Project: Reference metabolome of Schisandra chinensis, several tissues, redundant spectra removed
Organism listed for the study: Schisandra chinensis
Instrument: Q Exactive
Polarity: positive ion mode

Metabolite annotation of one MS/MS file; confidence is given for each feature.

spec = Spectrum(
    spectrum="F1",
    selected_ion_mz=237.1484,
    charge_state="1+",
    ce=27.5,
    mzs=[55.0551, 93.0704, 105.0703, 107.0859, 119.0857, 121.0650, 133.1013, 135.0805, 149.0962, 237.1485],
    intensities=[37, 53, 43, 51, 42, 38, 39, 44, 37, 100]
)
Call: Composition C14H21O3+; not identified further. Estimated probability 1.00.
Assigned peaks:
55.0551 = C4H7+ loss of C10H14O3
93.0704 = C7H9+ loss of C7H12O3
105.0703 = C8H9+ loss of C6H12O3
107.0859 = C8H11+ loss of C6H10O3
119.0857 = C9H11+ loss of C5H10O3
121.0650 = C8H9O+ loss of C6H12O2
133.1013 = C10H13+ loss of C4H8O3
135.0805 = C9H11O+ loss of C5H10O2
149.0962 = C10H13O+ loss of C4H8O2
237.1485 = C14H21O3+ precursor

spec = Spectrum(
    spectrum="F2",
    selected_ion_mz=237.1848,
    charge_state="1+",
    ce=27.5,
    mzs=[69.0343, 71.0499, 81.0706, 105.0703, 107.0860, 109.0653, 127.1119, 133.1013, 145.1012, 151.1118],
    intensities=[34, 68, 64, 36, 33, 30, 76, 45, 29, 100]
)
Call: Composition C15H25O2+; not identified further. Estimated probability 1.00.
Assigned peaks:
69.0343 = C4H5O+ loss of C11H20O
71.0499 = C4H7O+ loss of C11H18O
81.0706 = C6H9+ loss of C9H16O2
105.0703 = C8H9+ loss of C7H16O2
107.0860 = C8H11+ loss of C7H14O2
109.0653 = C7H9O+ loss of C8H16O
127.1119 = C8H15O+ loss of C7H10O
133.1013 = C10H13+ loss of C5H12O2
151.1118 = C10H15O+ loss of C5H10O

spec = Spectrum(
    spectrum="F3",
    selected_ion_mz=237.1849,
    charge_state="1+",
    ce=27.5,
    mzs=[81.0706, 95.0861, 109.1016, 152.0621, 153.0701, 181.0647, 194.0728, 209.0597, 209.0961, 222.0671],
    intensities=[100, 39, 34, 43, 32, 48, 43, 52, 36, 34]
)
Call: Composition C15H25O2+; not identified further. Estimated probability 1.00.
Assigned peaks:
81.0706 = C6H9+ loss of C9H16O2
95.0861 = C7H11+ loss of C8H14O2
109.1016 = C8H13+ loss of C7H12O2

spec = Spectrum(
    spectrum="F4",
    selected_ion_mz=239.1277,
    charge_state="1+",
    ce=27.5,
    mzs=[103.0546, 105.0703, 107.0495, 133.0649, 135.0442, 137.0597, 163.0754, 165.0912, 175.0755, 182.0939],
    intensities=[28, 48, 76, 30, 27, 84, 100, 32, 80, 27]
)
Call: C13H19O4+; most likely C13H18O4 as [M+H]+. No structure assigned. Estimated probability 0.99.
Ranked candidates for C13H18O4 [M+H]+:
3-[3-methoxy-4-(oxiran-2-ylmethoxy)phenyl]propan-1-ol, COc1cc(CCCO)ccc1OCC1CO1 (0.18)
other (0.82)
Assigned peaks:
103.0546 = C8H7+ loss of C5H12O4
105.0703 = C8H9+ loss of C5H10O4
107.0495 = C7H7O+ loss of C6H12O3
133.0649 = C9H9O+ loss of C4H10O3
135.0442 = C8H7O2+ loss of C5H12O2
137.0597 = C8H9O2+ loss of C5H10O2
163.0754 = C10H11O2+ loss of C3H8O2
165.0912 = C10H13O2+ loss of C3H6O2
175.0755 = C11H11O2+ loss of C2H8O2
182.0939 = C10H14O3+•

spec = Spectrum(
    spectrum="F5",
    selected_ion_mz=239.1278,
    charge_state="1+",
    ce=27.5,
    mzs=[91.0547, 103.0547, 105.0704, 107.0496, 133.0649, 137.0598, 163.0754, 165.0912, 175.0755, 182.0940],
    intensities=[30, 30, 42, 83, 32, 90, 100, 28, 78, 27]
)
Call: C13H19O4+; most likely C13H18O4 as [M+H]+. No structure assigned. Estimated probability 0.99.
Ranked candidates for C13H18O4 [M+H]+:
3-[3-methoxy-4-(oxiran-2-ylmethoxy)phenyl]propan-1-ol, COc1cc(CCCO)ccc1OCC1CO1 (0.18)
other (0.82)
Assigned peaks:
91.0547 = C7H7+ loss of C6H12O4
103.0547 = C8H7+ loss of C5H12O4
105.0704 = C8H9+ loss of C5H10O4
107.0496 = C7H7O+ loss of C6H12O3
133.0649 = C9H9O+ loss of C4H10O3
137.0598 = C8H9O2+ loss of C5H10O2
163.0754 = C10H11O2+ loss of C3H8O2
165.0912 = C10H13O2+ loss of C3H6O2
175.0755 = C11H11O2+ loss of C2H8O2
182.0940 = C10H14O3+•
